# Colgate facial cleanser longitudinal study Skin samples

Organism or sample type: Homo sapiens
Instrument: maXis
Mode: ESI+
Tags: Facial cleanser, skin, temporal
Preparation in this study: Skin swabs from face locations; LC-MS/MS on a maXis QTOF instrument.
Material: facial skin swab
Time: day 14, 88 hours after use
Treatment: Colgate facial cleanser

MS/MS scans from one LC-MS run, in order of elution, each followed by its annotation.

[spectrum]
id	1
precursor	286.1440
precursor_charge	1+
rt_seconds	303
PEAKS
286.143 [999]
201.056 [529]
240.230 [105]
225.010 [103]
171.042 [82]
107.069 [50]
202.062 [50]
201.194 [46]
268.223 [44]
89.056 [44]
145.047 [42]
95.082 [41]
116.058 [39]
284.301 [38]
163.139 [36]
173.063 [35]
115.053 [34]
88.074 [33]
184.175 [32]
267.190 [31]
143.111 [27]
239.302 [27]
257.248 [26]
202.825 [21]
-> The ion is C17H20NO3+.
Peaks:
- 88.074 = C4H10NO+
- 107.069 = C4H11O3+
- 115.053 = C9H7+
- 201.056 = C12H9O3+ loss of C5H11N
- 286.143 = C17H20NO3+ precursor

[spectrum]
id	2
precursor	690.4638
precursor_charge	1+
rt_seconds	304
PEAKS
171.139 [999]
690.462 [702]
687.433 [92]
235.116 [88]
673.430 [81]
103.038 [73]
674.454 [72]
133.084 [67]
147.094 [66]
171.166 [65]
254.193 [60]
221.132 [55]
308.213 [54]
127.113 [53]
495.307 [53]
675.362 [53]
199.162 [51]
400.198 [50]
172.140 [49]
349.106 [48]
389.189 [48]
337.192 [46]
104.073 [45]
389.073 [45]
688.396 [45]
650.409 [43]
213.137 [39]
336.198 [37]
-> The ion is C32H68NO14+. Another ion of the same compound would help confirm this.
Peaks:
- 103.038 = C4H7O3+
- 127.113 = C8H15O+
- 171.139 = C10H19O2+
- 221.132 = C17H17+
- 235.116 = C10H19O6+
- 673.430 = C32H65O14+ loss of NH3
- 690.462 = C32H68NO14+ precursor

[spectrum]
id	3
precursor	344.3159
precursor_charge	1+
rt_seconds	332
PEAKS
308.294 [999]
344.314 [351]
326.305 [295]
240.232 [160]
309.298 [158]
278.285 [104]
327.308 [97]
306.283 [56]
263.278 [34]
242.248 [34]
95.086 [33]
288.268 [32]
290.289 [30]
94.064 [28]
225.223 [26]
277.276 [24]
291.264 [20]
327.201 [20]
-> C20H42NO3+; most likely C20H41NO3 as [M+H]+. No structure assigned.
Peaks:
- 240.232 = C15H30NO+
- 278.285 = C19H36N+ loss of CH6O3
- 308.294 = C20H38NO+ loss of 2 H2O
- 326.305 = C20H40NO2+ loss of H2O
- 344.314 = C20H42NO3+ precursor

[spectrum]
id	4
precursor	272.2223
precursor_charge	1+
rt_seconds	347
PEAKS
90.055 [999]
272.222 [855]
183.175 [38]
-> The ion is C15H30NO3+.
Peaks:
- 90.055 = C3H8NO2+
- 272.222 = C15H30NO3+ precursor

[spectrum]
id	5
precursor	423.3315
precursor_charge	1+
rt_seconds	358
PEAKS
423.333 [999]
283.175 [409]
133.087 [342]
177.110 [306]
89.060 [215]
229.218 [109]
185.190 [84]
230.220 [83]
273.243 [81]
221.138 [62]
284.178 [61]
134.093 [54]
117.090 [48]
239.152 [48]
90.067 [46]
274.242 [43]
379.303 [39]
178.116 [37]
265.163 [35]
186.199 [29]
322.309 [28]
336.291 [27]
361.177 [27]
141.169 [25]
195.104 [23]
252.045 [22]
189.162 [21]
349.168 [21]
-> C22H47O7+; most likely C22H46O7 as [M+H]+. No structure assigned. Class: Organooxygen compounds.
Peaks:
- 89.060 = C4H9O2+
- 117.090 = C6H13O2+
- 133.087 = C6H13O3+
- 185.190 = C12H25O+
- 221.138 = C10H21O5+
- 265.163 = C12H25O6+
- 273.243 = C16H33O3+
- 283.175 = C12H27O7+
- 379.303 = C20H43O6+ loss of C2H4O
- 423.333 = C22H47O7+ precursor
Ranked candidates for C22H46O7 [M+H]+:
- 47% CCCCCCCCCCOCCOCCOCCOCCOCCOCCO
- 4% CC(C)CCCCCCCOCCOCCOCCOCCOCCOCCO
- 4% CCCCCC(CCC)COCCOCCOCCOCCOCCOCCO
- 45% not listed

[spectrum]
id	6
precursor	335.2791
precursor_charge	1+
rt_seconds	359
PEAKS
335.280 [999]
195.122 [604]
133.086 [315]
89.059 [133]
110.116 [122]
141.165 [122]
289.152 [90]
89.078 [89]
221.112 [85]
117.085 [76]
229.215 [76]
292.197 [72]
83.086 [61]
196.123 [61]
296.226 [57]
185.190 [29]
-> C18H39O5+; most likely C18H38O5 as [M+H]+. No structure assigned. Class: Organooxygen compounds.
Peaks:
- 83.086 = C6H11+
- 185.190 = C12H25O+
- 195.122 = C8H19O5+
- 229.215 = C14H29O2+
- 335.280 = C18H39O5+ precursor
Ranked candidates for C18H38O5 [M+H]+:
- 46% 2-[2-[2-(2-decoxyethoxy)ethoxy]ethoxy]ethanol, CCCCCCCCCCOCCOCCOCCOCCO
- 7% 2-[2-[2-[2-(2-methylnonoxy)ethoxy]ethoxy]ethoxy]ethanol, CCCCCCCC(C)COCCOCCOCCOCCO
- 5% 2-[2-[2-[2-(3-methylnonoxy)ethoxy]ethoxy]ethoxy]ethanol, CCCCCCC(C)CCOCCOCCOCCOCCO
- 3% 2-[2-[2-[2-(2-ethyloctoxy)ethoxy]ethoxy]ethoxy]ethanol, CCCCCCC(CC)COCCOCCOCCOCCO
- 3% 2-[2-[2-[2-(4-methylnonoxy)ethoxy]ethoxy]ethoxy]ethanol, CCCCCC(C)CCCOCCOCCOCCOCCO
- 36% not listed

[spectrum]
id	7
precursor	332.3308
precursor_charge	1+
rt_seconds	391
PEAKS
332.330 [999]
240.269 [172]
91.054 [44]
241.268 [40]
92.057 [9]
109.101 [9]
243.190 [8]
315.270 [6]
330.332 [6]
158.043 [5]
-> [M]+ of C23H42N: Benzyl-dimethyl-tetradecylammonium, CCCCCCCCCCCCCC[N+](C)(C)Cc1ccccc1, or an isomer much like it.
Peaks:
- 91.054 = C7H7+
- 109.101 = C8H13+
- 240.269 = C16H34N+ loss of C7H8
- 332.330 = C23H42N+ precursor
Ranked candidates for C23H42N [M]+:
- 96% Benzyl-dimethyl-tetradecylammonium, CCCCCCCCCCCCCC[N+](C)(C)Cc1ccccc1
- 4% not listed

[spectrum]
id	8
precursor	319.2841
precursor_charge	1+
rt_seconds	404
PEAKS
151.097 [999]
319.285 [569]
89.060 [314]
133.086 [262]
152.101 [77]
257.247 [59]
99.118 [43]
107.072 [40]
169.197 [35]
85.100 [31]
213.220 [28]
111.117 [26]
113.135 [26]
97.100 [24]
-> The ion is C18H39O4+. Class: Organooxygen compounds.
Peaks:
- 99.118 = C7H15+
- 151.097 = C6H15O4+
- 257.247 = C16H33O2+ loss of C2H6O2
- 319.285 = C18H39O4+ precursor

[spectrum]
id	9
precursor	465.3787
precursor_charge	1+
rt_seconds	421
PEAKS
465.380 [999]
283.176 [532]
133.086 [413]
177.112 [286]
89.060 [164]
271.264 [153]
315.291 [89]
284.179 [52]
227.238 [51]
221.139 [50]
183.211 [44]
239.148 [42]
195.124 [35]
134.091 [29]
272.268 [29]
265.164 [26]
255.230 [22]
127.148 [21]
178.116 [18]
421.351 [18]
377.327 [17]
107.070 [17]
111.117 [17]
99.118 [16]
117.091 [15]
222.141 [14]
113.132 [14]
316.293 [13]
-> C25H53O7+; most likely C25H52O7 as [M+H]+. No structure assigned.
Peaks:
- 183.211 = C13H27+
- 195.124 = C8H19O5+
- 227.238 = C15H31O+
- 239.148 = C10H23O6+
- 255.230 = C16H31O2+
- 265.164 = C12H25O6+
- 271.264 = C17H35O2+
- 283.176 = C12H27O7+
- 315.291 = C19H39O3+
- 465.380 = C25H53O7+ precursor
Ranked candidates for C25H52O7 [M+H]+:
- 34% CCCCCCCCCCCCCOCCOCCOCCOCCOCCOCCO
- 13% CC(C)CCCCCCCCCCOCCOCCOCCOCCOCCOCCO
- 53% not listed

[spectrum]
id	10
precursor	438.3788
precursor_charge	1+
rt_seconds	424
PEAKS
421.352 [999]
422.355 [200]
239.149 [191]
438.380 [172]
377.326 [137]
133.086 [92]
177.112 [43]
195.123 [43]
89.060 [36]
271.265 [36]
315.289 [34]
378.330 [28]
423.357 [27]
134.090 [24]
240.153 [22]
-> C23H52NO6+; most likely C23H48O6 as [M+NH4]+. No structure assigned.
Peaks:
- 195.123 = C8H19O5+
- 239.149 = C10H23O6+
- 377.326 = C21H45O5+ loss of C2H7NO
- 421.352 = C23H49O6+ loss of NH3
- 438.380 = C23H52NO6+ precursor
Ranked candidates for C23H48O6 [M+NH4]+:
- 37% 2-[2-[2-[2-(2-tridecoxyethoxy)ethoxy]ethoxy]ethoxy]ethanol, CCCCCCCCCCCCCOCCOCCOCCOCCOCCO
- 3% CCCCCCCCCCC(C)COCCOCCOCCOCCOCCO (in silico)
- 60% not listed

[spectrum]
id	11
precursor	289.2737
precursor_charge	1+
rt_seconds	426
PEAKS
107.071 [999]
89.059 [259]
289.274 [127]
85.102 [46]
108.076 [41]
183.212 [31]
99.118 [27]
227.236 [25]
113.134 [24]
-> C17H37O3+; most likely C17H36O3 as [M+H]+. No structure assigned.
Peaks:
- 85.102 = C6H13+
- 107.071 = C4H11O3+
- 289.274 = C17H37O3+ precursor
Ranked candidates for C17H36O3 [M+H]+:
- 39% 2-(2-tridecoxyethoxy)ethanol, CCCCCCCCCCCCCOCCOCCO
- 4% 2-[2-(11-methyldodecoxy)ethoxy]ethanol, CC(C)CCCCCCCCCCOCCOCCO
- 57% not listed

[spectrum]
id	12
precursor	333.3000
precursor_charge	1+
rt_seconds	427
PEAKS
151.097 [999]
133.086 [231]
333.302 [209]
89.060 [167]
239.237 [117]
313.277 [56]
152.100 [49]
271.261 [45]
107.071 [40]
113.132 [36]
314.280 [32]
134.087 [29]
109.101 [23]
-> C19H41O4+; most likely C19H40O4 as [M+H]+. No structure assigned.
Peaks:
- 107.071 = C4H11O3+
- 151.097 = C6H15O4+
- 239.237 = C16H31O+ loss of C3H10O3
- 271.261 = C17H35O2+ loss of C2H6O2
- 333.302 = C19H41O4+ precursor
Ranked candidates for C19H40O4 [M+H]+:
- 43% 2-[2-(2-tridecoxyethoxy)ethoxy]ethanol, CCCCCCCCCCCCCOCCOCCOCCO
- 57% not listed

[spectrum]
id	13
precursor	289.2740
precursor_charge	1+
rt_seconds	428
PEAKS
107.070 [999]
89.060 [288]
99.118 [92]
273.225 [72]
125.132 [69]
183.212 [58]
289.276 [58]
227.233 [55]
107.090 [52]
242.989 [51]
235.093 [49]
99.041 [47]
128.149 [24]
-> C17H37O3+; most likely C17H36O3 as [M+H]+. No structure assigned.
Peaks:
- 107.070 = C4H11O3+
- 125.132 = C9H17+
- 183.212 = C13H27+
- 289.276 = C17H37O3+ precursor
Ranked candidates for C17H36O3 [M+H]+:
- 39% 2-(2-tridecoxyethoxy)ethanol, CCCCCCCCCCCCCOCCOCCO
- 4% 2-[2-(11-methyldodecoxy)ethoxy]ethanol, CC(C)CCCCCCCCCCOCCOCCO
- 57% not listed

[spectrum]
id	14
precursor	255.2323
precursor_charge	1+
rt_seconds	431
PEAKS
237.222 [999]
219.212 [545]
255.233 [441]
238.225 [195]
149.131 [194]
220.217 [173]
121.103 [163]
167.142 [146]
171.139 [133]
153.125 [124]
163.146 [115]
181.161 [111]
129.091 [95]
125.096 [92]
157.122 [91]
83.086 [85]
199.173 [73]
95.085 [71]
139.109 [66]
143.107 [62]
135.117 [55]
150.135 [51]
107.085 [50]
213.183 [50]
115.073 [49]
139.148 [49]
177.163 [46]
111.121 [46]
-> The ion is C16H31O2+.
Peaks:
- 83.086 = C6H11+
- 95.085 = C7H11+
- 107.085 = C8H11+
- 125.096 = C8H13O+
- 129.091 = C7H13O2+
- 135.117 = C10H15+
- 139.148 = C10H19+
- 143.107 = C8H15O2+
- 157.122 = C9H17O2+ loss of C7H14
- 167.142 = C11H19O+ loss of C5H12O
- 171.139 = C10H19O2+ loss of C6H12
- 177.163 = C13H21+ loss of C3H10O2
- 213.183 = C13H25O2+ loss of C3H6
- 219.212 = C16H27+ loss of 2 H2O
- 237.222 = C16H29O+ loss of H2O
- 255.233 = C16H31O2+ precursor

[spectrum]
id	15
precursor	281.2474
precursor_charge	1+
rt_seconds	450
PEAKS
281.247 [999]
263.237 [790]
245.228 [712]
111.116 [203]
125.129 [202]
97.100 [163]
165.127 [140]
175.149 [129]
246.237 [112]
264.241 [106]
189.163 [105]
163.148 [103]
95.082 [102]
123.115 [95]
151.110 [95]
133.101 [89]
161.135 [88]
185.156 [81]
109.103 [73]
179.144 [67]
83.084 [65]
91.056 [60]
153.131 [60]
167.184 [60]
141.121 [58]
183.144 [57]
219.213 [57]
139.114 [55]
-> The ion is C18H33O2+.
Peaks:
- 83.084 = C6H11+
- 97.100 = C7H13+
- 111.116 = C8H15+
- 123.115 = C9H15+
- 133.101 = C10H13+
- 151.110 = C10H15O+
- 163.148 = C12H19+
- 165.127 = C11H17O+
- 179.144 = C12H19O+
- 245.228 = C18H29+ loss of 2 H2O
- 263.237 = C18H31O+ loss of H2O
- 281.247 = C18H33O2+ precursor

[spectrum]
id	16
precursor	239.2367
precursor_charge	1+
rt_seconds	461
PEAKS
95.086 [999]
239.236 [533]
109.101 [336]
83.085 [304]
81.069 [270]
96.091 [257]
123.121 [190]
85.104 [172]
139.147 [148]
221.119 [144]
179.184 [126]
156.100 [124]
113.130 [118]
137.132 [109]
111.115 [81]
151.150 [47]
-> The ion is C16H31O+. Class: Fatty Acyls.
Peaks:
- 81.069 = C6H9+
- 83.085 = C6H11+
- 95.086 = C7H11+
- 109.101 = C8H13+
- 137.132 = C10H17+
- 139.147 = C10H19+
- 239.236 = C16H31O+ precursor

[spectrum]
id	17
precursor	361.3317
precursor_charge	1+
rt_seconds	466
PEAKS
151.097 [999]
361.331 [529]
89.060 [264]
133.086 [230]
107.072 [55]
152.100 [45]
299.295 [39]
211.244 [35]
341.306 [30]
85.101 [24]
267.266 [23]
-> The ion is C21H45O4+.
Peaks:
- 151.097 = C6H15O4+
- 361.331 = C21H45O4+ precursor

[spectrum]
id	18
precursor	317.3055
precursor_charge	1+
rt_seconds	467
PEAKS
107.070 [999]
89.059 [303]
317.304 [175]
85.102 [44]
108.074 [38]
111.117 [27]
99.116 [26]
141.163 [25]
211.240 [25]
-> C19H41O3+; most likely C19H40O3 as [M+H]+. No structure assigned.
Peaks:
- 85.102 = C6H13+
- 107.070 = C4H11O3+
- 317.304 = C19H41O3+ precursor
Ranked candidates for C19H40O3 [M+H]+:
- 50% 2-(2-pentadecoxyethoxy)ethanol, CCCCCCCCCCCCCCCOCCOCCO
- 4% 2-[2-(3,7,11-trimethyldodecoxy)ethoxy]ethanol, CC(C)CCCC(C)CCCC(C)CCOCCOCCO
- 46% not listed

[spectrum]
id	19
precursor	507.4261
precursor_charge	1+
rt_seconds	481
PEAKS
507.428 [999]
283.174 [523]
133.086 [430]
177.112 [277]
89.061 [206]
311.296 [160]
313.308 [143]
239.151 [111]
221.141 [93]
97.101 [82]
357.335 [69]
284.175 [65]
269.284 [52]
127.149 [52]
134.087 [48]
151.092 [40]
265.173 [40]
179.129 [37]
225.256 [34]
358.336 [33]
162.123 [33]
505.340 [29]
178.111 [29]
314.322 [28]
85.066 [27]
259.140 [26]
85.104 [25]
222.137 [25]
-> C28H59O7+; most likely C28H58O7 as [M+H]+. No structure assigned. Class: Organooxygen compounds.
Peaks:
- 97.101 = C7H13+
- 127.149 = C9H19+
- 179.129 = C8H19O4+
- 225.256 = C16H33+
- 269.284 = C18H37O+
- 283.174 = C12H27O7+
- 313.308 = C20H41O2+
- 357.335 = C22H45O3+
- 507.428 = C28H59O7+ precursor
Ranked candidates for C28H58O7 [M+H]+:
- 38% CCCCCCCCCCCCCCCCOCCOCCOCCOCCOCCOCCO
- 62% not listed

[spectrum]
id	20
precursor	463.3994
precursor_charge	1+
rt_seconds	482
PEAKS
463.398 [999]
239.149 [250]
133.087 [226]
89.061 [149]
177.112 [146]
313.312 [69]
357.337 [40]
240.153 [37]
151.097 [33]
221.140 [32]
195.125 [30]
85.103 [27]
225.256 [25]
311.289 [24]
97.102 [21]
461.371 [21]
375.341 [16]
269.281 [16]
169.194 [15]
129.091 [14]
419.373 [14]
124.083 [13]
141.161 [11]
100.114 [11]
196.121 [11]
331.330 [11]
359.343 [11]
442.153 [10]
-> The ion is C26H55O6+.
Peaks:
- 97.102 = C7H13+
- 129.091 = C7H13O2+
- 151.097 = C6H15O4+
- 169.194 = C12H25+
- 225.256 = C16H33+
- 239.149 = C10H23O6+
- 269.281 = C18H37O+
- 313.312 = C20H41O2+
- 357.337 = C22H45O3+
- 419.373 = C24H51O5+ loss of C2H4O
- 463.398 = C26H55O6+ precursor

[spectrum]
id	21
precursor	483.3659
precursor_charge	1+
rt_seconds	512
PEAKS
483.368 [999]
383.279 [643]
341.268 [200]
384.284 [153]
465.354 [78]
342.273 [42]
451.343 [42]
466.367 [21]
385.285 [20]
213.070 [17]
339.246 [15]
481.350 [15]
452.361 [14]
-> C28H51O6+ fits the precursor and fragments; [M+H]+ of C28H50O6. Structure not assigned.
Peaks:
- 341.268 = C20H37O4+
- 383.279 = C22H39O5+
- 451.343 = C27H47O5+ loss of CH4O
- 465.354 = C28H49O5+ loss of H2O
- 483.368 = C28H51O6+ precursor

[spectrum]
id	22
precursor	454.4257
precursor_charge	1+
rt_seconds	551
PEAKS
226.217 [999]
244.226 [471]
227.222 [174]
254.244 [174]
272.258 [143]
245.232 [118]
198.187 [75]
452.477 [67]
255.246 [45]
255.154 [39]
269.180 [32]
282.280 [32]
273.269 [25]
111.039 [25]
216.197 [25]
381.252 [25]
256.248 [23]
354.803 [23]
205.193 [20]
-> C28H56NO3+; most likely C28H55NO3 as [M+H]+. No structure assigned.
Peaks:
- 226.217 = C14H28NO+
- 244.226 = C14H30NO2+
- 272.258 = C16H34NO2+
Ranked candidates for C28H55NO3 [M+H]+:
- 16% CCCCCCCCCCCCCC(=O)OCCNC(=O)CCCCCCCCCCC (in silico)
- 4% N-dodecanoyl-N-(2-hydroxyethyl)tetradecanamide, CCCCCCCCCCCCCC(=O)N(CCO)C(=O)CCCCCCCCCCC
- 80% not listed

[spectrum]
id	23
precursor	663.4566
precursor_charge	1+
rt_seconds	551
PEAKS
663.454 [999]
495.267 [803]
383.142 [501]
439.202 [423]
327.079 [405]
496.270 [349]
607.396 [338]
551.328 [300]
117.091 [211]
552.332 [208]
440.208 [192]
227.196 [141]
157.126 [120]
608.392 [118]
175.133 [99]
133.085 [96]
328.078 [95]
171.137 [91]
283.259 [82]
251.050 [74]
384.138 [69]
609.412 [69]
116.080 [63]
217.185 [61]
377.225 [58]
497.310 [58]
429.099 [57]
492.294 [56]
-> The ion is C42H64O4P+.
Peaks:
- 377.225 = C22H34O3P+
- 383.142 = C22H24O4P+
- 439.202 = C26H32O4P+
- 495.267 = C30H40O4P+
- 551.328 = C34H48O4P+
- 663.454 = C42H64O4P+ precursor

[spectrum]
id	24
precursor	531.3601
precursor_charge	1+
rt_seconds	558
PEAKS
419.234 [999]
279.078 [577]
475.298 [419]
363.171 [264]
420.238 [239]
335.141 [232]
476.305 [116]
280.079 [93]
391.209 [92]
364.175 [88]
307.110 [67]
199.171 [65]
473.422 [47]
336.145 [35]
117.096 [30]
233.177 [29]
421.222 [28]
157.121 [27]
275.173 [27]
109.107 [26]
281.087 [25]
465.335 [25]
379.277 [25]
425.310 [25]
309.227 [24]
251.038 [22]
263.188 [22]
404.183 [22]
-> C32H52O4P+; most likely C32H51O4P as [M+H]+. No structure assigned.
Peaks:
- 307.110 = C16H20O4P+
- 335.141 = C18H24O4P+
- 363.171 = C20H28O4P+
- 419.234 = C24H36O4P+
- 475.298 = C28H44O4P+ loss of C4H8
Ranked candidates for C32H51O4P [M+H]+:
- 9% CCOP(=O)(Oc1c(C(C)(C)C)cc(C)cc1C(C)(C)C)Oc1c(C(C)(C)C)cc(C)cc1C(C)(C)C (in silico)
- 8% bis(2,4-ditert-butyl-6-methylphenyl) ethyl phosphate, CCOP(=O)(Oc1c(C)cc(C(C)(C)C)cc1C(C)(C)C)Oc1c(C)cc(C(C)(C)C)cc1C(C)(C)C
- 83% not listed
